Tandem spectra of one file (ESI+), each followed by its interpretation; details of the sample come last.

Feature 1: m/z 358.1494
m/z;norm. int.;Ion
89.0602;24;C4H9O2+
119.0858;14;C9H11+
133.0861;13;C6H13O3+
135.0802;12;C9H11O+
145.1013;15;C11H13+
159.0807;14;C11H11O+
161.0956;17;C11H13O+
173.0959;19;C12H13O+
175.0762;13;C11H11O2+
187.1114;16;C13H15O+
189.0911;23;C12H13O2+
191.1065;16;C12H15O2+
195.0774;23;
203.1071;18;C13H15O2+
213.0908;14;C14H13O2+
215.1066;22;C14H15O2+
217.0861;25;C13H13O3+
231.1016;36;C14H15O3+
233.1175;24;C14H17O3+
235.0963;16;C13H15O4+
241.0863;15;C15H13O3+
249.1127;20;C14H17O4+
259.0967;46;C15H15O4+ (loss of CH9NO4)
259.1321;23;
261.1106;14;
263.0911;16;C14H15O5+ (loss of C2H9NO3)
277.1078;71;C15H17O5+ (loss of CH7NO3)
277.1439;22;
287.0965;24;
287.1282;22;
295.1184;46;C15H19O6+ (loss of CH5NO2)
305.1024;70;C16H17O6+ (loss of 2 H2O + NH3)
305.1390;46;
323.1130;100;C16H19O7+ (loss of H2O + NH3)
323.1484;39;
341.1216;52;
Result: Ion C16H24NO8+, likely [M+NH4]+ of C16H20O8; structure open. Confidence 0.96. Eluted at 3.5 min.

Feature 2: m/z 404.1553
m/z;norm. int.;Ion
87.0446;100;C4H7O2+
89.0602;31;C4H9O2+
95.0497;21;C6H7O+
103.0395;22;C4H7O3+
109.0652;22;C7H9O+
113.0599;23;C6H9O2+
133.0864;22;C6H13O3+
151.0755;21;C9H11O2+
189.0910;24;C12H13O2+
207.1006;22;
215.1066;26;C14H15O2+
217.0859;31;C13H13O3+
231.1018;31;C14H15O3+
233.1163;24;
259.0959;36;
259.1328;21;C16H19O3+
261.1110;25;
263.0913;24;C14H15O5+
263.1289;22;C15H19O4+
273.1128;21;C16H17O4+
277.1069;41;C15H17O5+
287.0913;29;C16H15O5+
287.1276;35;
295.1182;26;C15H19O6+
305.1021;70;C16H17O6+ (loss of CH9NO4)
305.1379;41;
323.1125;87;C16H19O7+ (loss of CH7NO3)
323.1483;29;
333.0967;40;C17H17O7+ (loss of H9NO3)
333.1338;54;
341.1215;48;
351.1068;98;
351.1441;64;
369.1155;92;
369.1605;33;
387.1271;21;
Result: Ion C17H26NO10+, likely [M+NH4]+ of C17H22O10; structure open. Confidence 0.97. Eluted at 3.6 min.

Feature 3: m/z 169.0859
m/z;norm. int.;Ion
79.0548;6;C6H7+ (loss of C3H6O3)
81.0705;20;C6H9+ (loss of C3H4O3)
83.0497;4;
85.0653;12;C5H9O+ (loss of C4H4O2)
93.0703;3;
95.0496;5;C6H7O+ (loss of C3H6O2)
95.0860;18;C7H11+ (loss of C2H2O3)
97.0651;2;
99.0445;14;C5H7O2+ (loss of C4H6O)
99.0809;16;C6H11O+ (loss of C3H2O2)
99.0912;3;
105.0702;5;C8H9+ (loss of CH2O2 + H2O)
107.0860;4;C8H11+ (loss of CH2O3)
109.0651;63;C7H9O+ (loss of C2H4O2)
109.1015;8;
111.0443;100;C6H7O2+ (loss of C3H6O)
111.0808;5;C7H11O+ (loss of C2H2O2)
123.0445;4;C7H7O2+ (loss of C2H6O)
123.0806;72;C8H11O+ (loss of CH2O2)
124.1122;3;
125.0598;2;
127.0755;60;C7H11O2+ (loss of C2H2O)
141.0546;3;
141.0910;9;C8H13O2+ (loss of CO)
151.0754;37;C9H11O2+ (loss of H2O)
151.1115;4;
169.0859;70;C9H13O3+ precursor
Result: Ion C9H13O3+, likely [M+H]+ of C9H12O3; structure open. Confidence 0.82. Eluted at 3.6 min.
Chance of each structure for C9H12O3 [M+H]+: 0.22 3-methyl-2-(3-oxobutyl)-2H-furan-5-one, CC(=O)CCC1OC(=O)C=C1C; 0.04 3,5-dimethyl-5-(2-oxopropyl)furan-2-one, CC(=O)CC1(C)C=C(C)C(=O)O1; 0.03 8-oxaspiro[4.5]decane-7,9-dione, O=C1CC2(CCCC2)CC(=O)O1; 0.71 not listed

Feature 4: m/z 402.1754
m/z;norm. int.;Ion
87.0446;34;C4H7O2+
89.0602;68;C4H9O2+
103.0394;100;C4H7O3+
131.0704;12;C6H11O3+
133.0860;48;C6H13O3+
147.0653;12;C6H11O4+
175.0967;7;C8H15O4+
177.1119;11;C8H17O4+
191.0917;5;C8H15O5+
194.0495;27;
201.0912;5;C13H13O2+
215.1071;5;C14H15O2+
229.1221;6;C15H17O2+
235.1182;5;C10H19O6+
247.0964;5;
257.1169;7;C16H17O3+
261.1118;5;C15H17O4+
275.0918;5;C15H15O5+
275.1281;7;C16H19O4+
285.1125;8;C17H17O4+
293.1029;5;C15H17O6+
303.0867;8;C16H15O6+ (loss of C2H13NO3)
303.1231;15;C17H19O5+ (loss of CH9NO4)
321.0970;12;C16H17O7+ (loss of C2H11NO2)
321.1336;12;C17H21O6+ (loss of CH7NO3)
331.1179;12;C18H19O6+ (loss of H9NO3)
339.1076;8;C16H19O8+ (loss of C2H9NO)
339.1444;6;C17H23O7+ (loss of CH5NO2)
349.0910;11;
349.1288;17;C18H21O7+ (loss of 2 H2O + NH3)
367.1015;14;
367.1394;17;C18H23O8+ (loss of H2O + NH3)
384.1677;5;
385.1126;6;
385.1503;5;C18H25O9+ (loss of NH3)
385.2071;14;
Result: Tentative composition C18H28NO9+. Confidence 0.60. Eluted at 3.5 min.

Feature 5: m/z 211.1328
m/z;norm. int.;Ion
81.0705;3;
91.0548;2;
93.0704;8;C7H9+
95.0496;59;C6H7O+
95.0860;5;C7H11+
99.0445;100;C5H7O2+
105.0702;4;
107.0859;5;C8H11+
109.0652;28;C7H9O+
109.1015;3;
111.0808;4;
119.0857;3;
123.0806;5;C8H11O+ (loss of C4H8O2)
133.1013;9;C10H13+ (loss of C2H6O3)
135.0805;13;C9H11O+ (loss of C3H8O2)
137.0961;2;
147.0804;4;C10H11O+ (loss of C2H8O2)
151.0756;4;C9H11O2+ (loss of C3H8O)
151.1118;13;C10H15O+ (loss of C2H4O2)
153.0911;19;C9H13O2+ (loss of C3H6O)
165.0909;6;C10H13O2+ (loss of C2H6O)
169.1223;28;C10H17O2+ (loss of C2H2O)
175.1117;5;C12H15O+ (loss of 2 H2O)
193.0846;4;
193.1209;3;
211.1324;4;C12H19O3+ precursor
Result: The ion is C12H19O3+. Confidence 1.00. Eluted at 3.6 min.

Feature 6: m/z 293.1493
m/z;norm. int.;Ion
93.0704;4;C7H9+
95.0494;3;C6H7O+
105.0702;3;C8H9+
107.0861;3;C8H11+
119.0855;3;C9H11+
121.0648;3;C8H9O+
124.0760;6;C7H10NO+
131.0855;4;C10H11+
133.1013;3;C10H13+
135.0800;3;C9H11O+
136.0758;5;C8H10NO+
145.1009;3;C11H13+
152.0704;4;C8H10NO2+
157.1014;4;C12H13+
159.0801;4;C11H11O+
159.1171;4;C12H15+
161.0959;3;C11H13O+
161.1326;4;C12H17+
173.0958;4;C12H13O+
175.1119;4;C12H15O+
187.1115;6;C13H15O+
202.1229;3;C13H16NO+ (loss of C2H5NO3)
204.1382;4;C13H18NO+ (loss of C2H3NO3)
216.1022;3;C13H14NO2+ (loss of C2H7NO2)
229.1344;3;C14H17N2O+ (loss of CH2O2 + H2O)
230.1183;4;C14H16NO2+ (loss of CH5NO2)
247.1069;3;
247.1468;8;
248.1277;11;C14H18NO3+ (loss of CH3NO)
257.1270;5;
258.1134;4;C15H16NO3+ (loss of H2O + NH3)
261.1234;10;C14H17N2O3+ (loss of CH4O)
275.1024;6;
275.1390;53;C15H19N2O3+ (loss of H2O)
276.1223;8;
293.1501;100;C15H21N2O4+ precursor
Result: The ion is C15H21N2O4+. Confidence 1.00. Eluted at 3.6 min.

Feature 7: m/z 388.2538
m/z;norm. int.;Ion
87.0446;4;C4H7O2+
89.0602;100;C4H9O2+ (piece *CCOCCO)
133.0860;66;C6H13O3+ (piece *CCOCCOCCO)
177.1121;16;C8H17O4+ (piece *CCOCCOCCOCCO)
221.1379;2;
283.1751;3;
327.2012;3;
335.1124;2;
353.1228;3;
371.2274;20;C16H35O9+ (loss of NH3)
Result: [M+NH4]+ of C16H34O9: Octaethylene glycol, OCCOCCOCCOCCOCCOCCOCCOCCO. Likely class: Organooxygen compounds. Confidence 0.90. Eluted at 3.4 min.
Chance of each structure for C16H34O9 [M+NH4]+: 0.90 Octaethylene glycol, OCCOCCOCCOCCOCCOCCOCCOCCO; 0.10 not listed

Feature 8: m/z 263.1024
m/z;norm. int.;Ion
124.0761;3;
158.0473;6;
160.0757;8;C10H10NO+
175.1112;2;
176.1066;3;
189.0897;2;
201.1023;17;C12H13N2O+ (loss of CH2O3)
203.0813;12;C11H11N2O2+ (loss of C2H4O2)
203.1062;2;
217.1230;2;
218.1180;2;
219.1128;100;C12H15N2O2+ (loss of CO2)
231.1134;5;
245.0923;72;C13H13N2O3+ (loss of H2O)
245.1309;7;
263.1028;14;C13H15N2O4+ precursor
Result: Ion C13H15N2O4+, likely [M+H]+ of C13H14N2O4; structure open. Confidence 0.90. Eluted at 3.7 min.
Chance of each structure for C13H14N2O4 [M+H]+: 0.13 O=C(O)CC(=O)NCCc1c[nH]c2ccc(O)cc12 (in silico); 0.03 2-(1H-indol-3-ylmethylamino)butanedioic acid, O=C(O)CC(NCc1c[nH]c2ccccc12)C(=O)O; 0.84 not listed

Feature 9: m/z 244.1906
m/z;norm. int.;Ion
81.0701;2;
84.0450;3;C4H6NO+
86.0970;2;C5H12N+
93.0704;3;C7H9+
95.0497;2;C6H7O+
95.0861;3;C7H11+
107.0859;3;C8H11+
119.0853;2;
121.0647;2;
121.1013;2;C9H13+
123.0801;2;
135.0797;2;
145.1008;2;
149.0590;2;
149.0965;3;C10H13O+ (loss of C3H13NO2)
152.1066;2;
153.0904;1;
163.0753;3;
163.1118;2;C11H15O+ (loss of C2H11NO2)
167.0700;3;
170.1170;3;C9H16NO2+ (loss of C4H10O)
180.1013;2;
181.0858;7;
184.0977;2;
184.1324;2;
191.1071;4;
194.1539;11;C12H20NO+ (loss of CH6O2)
198.1117;3;
209.0812;4;
209.1169;4;
212.1413;2;
226.1068;4;
226.1432;2;
226.1800;48;C13H24NO2+ (loss of H2O)
227.0911;7;
244.1901;100;C13H26NO3+ precursor
Result: The ion is C13H26NO3+. Confidence 0.98. Eluted at 3.7 min.

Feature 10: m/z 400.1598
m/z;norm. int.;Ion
173.0962;11;C12H13O+
183.1162;11;C14H15+
187.1116;12;C13H15O+
199.1113;12;C14H15O+
203.1061;12;C13H15O2+
213.0903;13;
215.1065;13;C14H15O2+
227.1071;19;C15H15O2+
229.0858;11;
229.1224;18;C15H17O2+
231.1012;13;C14H15O3+
241.1233;14;C16H17O2+
245.1173;16;C15H17O3+
247.0954;13;
255.1020;19;C16H15O3+
257.1186;18;C16H17O3+
259.0965;18;C15H15O4+
273.1126;33;C16H17O4+
275.1281;13;C16H19O4+
277.1083;11;C15H17O5+
283.0965;13;C17H15O4+
291.1230;18;C16H19O5+
301.1076;45;C17H17O5+ (loss of CH9NO4)
301.1437;20;
305.1027;13;C16H17O6+ (loss of C2H9NO3)
319.1181;65;C17H19O6+ (loss of CH7NO3)
329.1023;25;C18H17O6+ (loss of H9NO3)
329.1388;20;
337.0910;13;
337.1288;34;C17H21O7+ (loss of CH5NO2)
347.1126;66;C18H19O7+ (loss of 2 H2O + NH3)
347.1498;37;
365.0854;16;
365.1239;100;C18H21O8+ (loss of H2O + NH3)
365.1612;26;
383.1336;50;C18H23O9+ (loss of NH3)
Result: Ion C18H26NO9+, likely [M+NH4]+ of C18H22O9; structure open. Confidence 0.97. Eluted at 3.5 min.

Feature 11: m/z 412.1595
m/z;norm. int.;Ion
169.1013;14;C13H13+
177.0915;15;C11H13O2+
197.0964;14;C14H13O+
199.1123;15;C14H15O+
201.0917;18;C13H13O2+
215.1069;14;C14H15O2+
227.1064;20;C15H15O2+
229.1232;17;C15H17O2+
239.1076;19;C16H15O2+
241.1222;21;C16H17O2+
243.1010;21;C15H15O3+
257.1176;20;C16H17O3+
259.1342;14;C16H19O3+
267.1014;17;C17H15O3+
269.1182;24;C17H17O3+
271.0972;16;C16H15O4+
271.1333;15;C17H19O3+
285.1129;39;C17H17O4+
285.1489;19;C18H21O3+
287.1284;18;C17H19O4+
295.1337;15;
303.1236;21;C17H19O5+
313.1073;55;C18H17O5+ (loss of CH9NO4)
313.1439;35;
331.1183;69;C18H19O6+ (loss of CH7NO3)
331.1543;37;
341.1021;18;C19H17O6+ (loss of H9NO3)
341.1389;30;
349.1277;52;C18H21O7+ (loss of CH5NO2)
359.1127;69;C19H19O7+ (loss of 2 H2O + NH3)
359.1503;41;
377.1236;100;C19H21O8+ (loss of H2O + NH3)
377.1613;48;
394.1515;29;C19H24NO8+ (loss of H2O)
395.1318;80;
395.1766;17;
Result: The ion is C19H26NO9+. Confidence 0.99. Eluted at 3.7 min.

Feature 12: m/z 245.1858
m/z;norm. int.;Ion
79.0548;5;C6H7+
81.0705;6;C6H9+
86.0970;100;C5H12N+
93.0705;7;C7H9+
95.0498;4;
97.0652;4;C6H9O+
105.0700;4;C8H9+
107.0860;9;C8H11+
109.0653;7;C7H9O+
111.0812;4;
119.0858;4;
121.0651;5;C8H9O+
121.1015;7;C9H13+
123.0808;4;C8H11O+
125.0600;4;
132.1021;5;C6H14NO2+
135.0804;6;C9H11O+
135.1170;4;
137.0961;5;C9H13O+
139.0754;5;
145.1013;7;C11H13+
153.0908;5;C9H13O2+ (loss of C3H12N2O)
163.0753;7;
163.1119;11;C11H15O+ (loss of CH10N2O2)
167.0702;4;
181.0860;9;
181.1216;4;
184.0992;8;
191.1068;7;
199.1261;5;
201.1391;12;
209.0810;7;
209.1174;5;
227.0914;4;
227.1181;45;
227.1813;4;
Result: Ion C12H25N2O3+, likely [M+H]+ of C12H24N2O3; structure open. Confidence 0.93. Eluted at 3.5 min.

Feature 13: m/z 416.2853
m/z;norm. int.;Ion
87.0446;8;C4H7O2+
89.0602;100;C4H9O2+
103.0394;48;C4H7O3+
103.0758;5;C5H11O2+
133.0861;81;C6H13O3+
147.0652;5;C6H11O4+
177.1123;21;C8H17O4+
215.1064;4;C14H15O2+
227.1077;4;
243.1018;5;
247.0964;4;
257.1171;5;
261.1125;4;
271.0973;6;
271.1315;6;
275.0919;4;
283.1751;5;C12H27O7+
289.1073;10;
289.1437;4;
299.0921;5;
299.1284;8;
307.1183;5;
317.1021;10;
317.1391;11;
335.1129;15;
335.1491;6;
345.0966;6;
345.1338;9;
353.1224;9;
363.1070;14;
363.1449;13;
371.2278;40;C16H35O9+ (loss of C2H7N)
381.1177;20;
381.1561;11;
399.1243;7;
416.2907;5;C18H42NO9+ precursor
Result: Ion C18H42NO9+, likely [M+NH4]+ of C18H38O9; structure open. Confidence 0.94. Eluted at 3.6 min.

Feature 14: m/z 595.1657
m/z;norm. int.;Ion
294.0519;7;
295.0601;52;C17H11O5+
307.0603;34;C18H11O5+
321.0767;7;C19H13O5+
325.0704;100;C18H13O6+
335.0906;8;
337.0703;55;C19H13O6+
347.0916;7;
349.0707;41;
351.0854;17;
355.0809;21;C19H15O7+
361.0694;15;
365.1028;9;C21H17O6+
367.0805;6;
375.0864;13;
379.0811;61;
391.0817;38;
403.0811;31;
409.0916;54;
415.0839;6;
421.0919;28;
427.1035;43;C22H19O9+
433.0915;6;
439.1022;29;
445.0959;6;
457.1134;64;C23H21O10+
463.1027;8;C25H19O9+
475.1243;12;C23H23O11+
481.1139;25;C25H21O10+
499.1236;15;C25H23O11+ (loss of C2H8O4)
505.1144;8;
511.1239;12;C26H23O11+ (loss of CH8O4)
523.1242;18;C27H23O11+ (loss of H8O4)
541.1336;20;C27H25O12+ (loss of 3 H2O)
559.1448;14;C27H27O13+ (loss of 2 H2O)
577.1542;8;
Result: Putatively Vicenin 2 (C27H30O15, [M+H]+): O=c1cc(-c2ccc(O)cc2)oc2c(C3OC(CO)C(O)C(O)C3O)c(O)c(C3OC(CO)C(O)C(O)C3O)c(O)c12 The spectrum does not separate it from 5,7-dihydroxy-3-(4-hydroxyphenyl)-6,8-bis[3,4,5-trihydroxy-6-(hydroxymethyl)oxan-2-yl]chromen-4-one (O=c1c(-c2ccc(O)cc2)coc2c(C3OC(CO)C(O)C(O)C3O)c(O)c(C3OC(CO)C(O)C(O)C3O)c(O)c12). Eluted at 3.8 min.

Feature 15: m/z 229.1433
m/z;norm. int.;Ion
81.0705;5;C6H9+
84.0814;7;
91.0547;6;C7H7+
93.0704;13;C7H9+
95.0496;82;C6H7O+
95.0860;11;C7H11+
99.0445;100;C5H7O2+
105.0703;8;C8H9+
107.0859;8;C8H11+
109.0652;35;C7H9O+
109.1017;5;C8H13+
111.0808;7;C7H11O+
119.0858;8;C9H11+
121.1014;5;C9H13+
123.0808;12;C8H11O+
129.1024;32;
133.0650;4;C9H9O+ (loss of C3H12O3)
133.1013;10;C10H13+ (loss of C2H8O4)
135.0806;18;C9H11O+ (loss of C3H10O3)
137.0599;4;
137.0962;7;C9H13O+ (loss of C3H8O3)
147.0804;6;C10H11O+ (loss of C2H10O3)
147.1167;4;C11H15+ (loss of CH6O4)
151.0755;11;C9H11O2+ (loss of C3H10O2)
151.1118;17;C10H15O+ (loss of C2H6O3)
153.0910;28;C9H13O2+ (loss of C3H8O2)
165.0912;20;C10H13O2+ (loss of C2H8O2)
169.0863;7;C9H13O3+ (loss of C3H8O)
169.1223;33;C10H17O2+ (loss of C2H4O2)
175.1121;6;C12H15O+ (loss of 3 H2O)
183.0916;6;
183.1028;5;C10H15O3+ (loss of C2H6O)
193.0859;12;
193.1224;6;C12H17O2+ (loss of 2 H2O)
211.0959;11;
211.1320;11;
Result: Ion C12H21O4+; neutral C12H20O4, RDBE 3; structure open. Eluted at 3.6 min.

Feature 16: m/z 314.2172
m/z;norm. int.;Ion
87.0446;3;
89.0602;70;C4H9O2+
93.0705;2;
103.0758;100;C5H11O2+
119.0857;2;
133.0860;48;C6H13O3+
147.1016;30;C7H15O3+
163.0752;2;
173.0960;2;
177.1122;12;
187.1119;2;
191.1070;3;
209.1383;3;
215.1073;4;
219.1017;3;
233.0812;3;
233.1169;6;
237.1117;2;
243.1015;2;
250.1074;4;
251.1278;2;
253.1645;4;
261.0757;2;
261.1118;7;
268.1181;3;
278.1048;3;
278.1413;2;
279.0863;4;
279.1225;10;
296.1128;5;
296.1511;3;
297.0972;3;
297.1334;7;
297.1905;42;C13H29O7+ (loss of NH3)
Result: Ion C13H32NO7+, likely [M+NH4]+ of C13H28O7; structure open. Confidence 1.00. Eluted at 3.7 min.
Chance of each structure for C13H28O7 [M+NH4]+: 0.46 hexaethylene glycol monomethyl ether, COCCOCCOCCOCCOCCOCCO; 0.54 not listed

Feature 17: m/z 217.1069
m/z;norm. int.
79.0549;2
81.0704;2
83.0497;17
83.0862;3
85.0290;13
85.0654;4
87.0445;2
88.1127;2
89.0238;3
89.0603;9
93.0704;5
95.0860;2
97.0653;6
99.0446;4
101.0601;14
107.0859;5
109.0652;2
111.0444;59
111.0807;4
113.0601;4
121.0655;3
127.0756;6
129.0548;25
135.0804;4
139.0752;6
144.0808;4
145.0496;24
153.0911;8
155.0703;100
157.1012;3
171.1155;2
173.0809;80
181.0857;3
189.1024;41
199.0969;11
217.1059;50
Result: Not annotated. Eluted at 3.4 min.

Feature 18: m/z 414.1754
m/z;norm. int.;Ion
201.0901;18;
225.1271;18;C16H17O+
227.1070;19;C15H15O2+
241.1230;22;C16H17O2+
243.1020;21;
245.0802;17;
245.1180;16;C15H17O3+
255.1013;21;C16H15O3+
259.0967;18;
259.1330;19;C16H19O3+
269.1170;26;C17H17O3+
271.1330;22;C17H19O3+
273.1121;24;C16H17O4+
287.0915;25;C16H15O5+
287.1276;43;C17H19O4+
297.1122;28;C18H17O4+
301.1071;16;C17H17O5+
305.1015;19;C16H17O6+
305.1385;17;C17H21O5+
315.0867;20;C17H15O6+ (loss of C2H13NO3)
315.1226;66;C18H19O5+ (loss of CH9NO4)
315.1590;18;
333.0963;42;
333.1336;69;C18H21O6+ (loss of CH7NO3)
343.1178;39;C19H19O6+ (loss of H9NO3)
343.1550;17;
351.1069;34;
351.1439;31;C18H23O7+ (loss of CH5NO2)
361.0905;35;
361.1282;100;C19H21O7+ (loss of 2 H2O + NH3)
361.1653;18;
379.1009;70;
379.1392;95;C19H23O8+ (loss of H2O + NH3)
396.1306;16;
397.1116;36;
397.1567;39;
Result: Ion C19H28NO9+, likely [M+NH4]+ of C19H24O9; structure open. Confidence 0.98. Eluted at 3.5 min.

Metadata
Source given for the study: environmental samples
Instrument: Q Exactive
Study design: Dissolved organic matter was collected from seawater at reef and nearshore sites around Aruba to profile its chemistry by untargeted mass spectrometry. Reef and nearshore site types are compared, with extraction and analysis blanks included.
Material: seawater dissolved organic matter
Method: C18 reverse phase, Q Exactive
Extract: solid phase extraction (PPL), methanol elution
Depth (m): 15
Setting: nearshore
Title: DOM samples from Aruba 2019
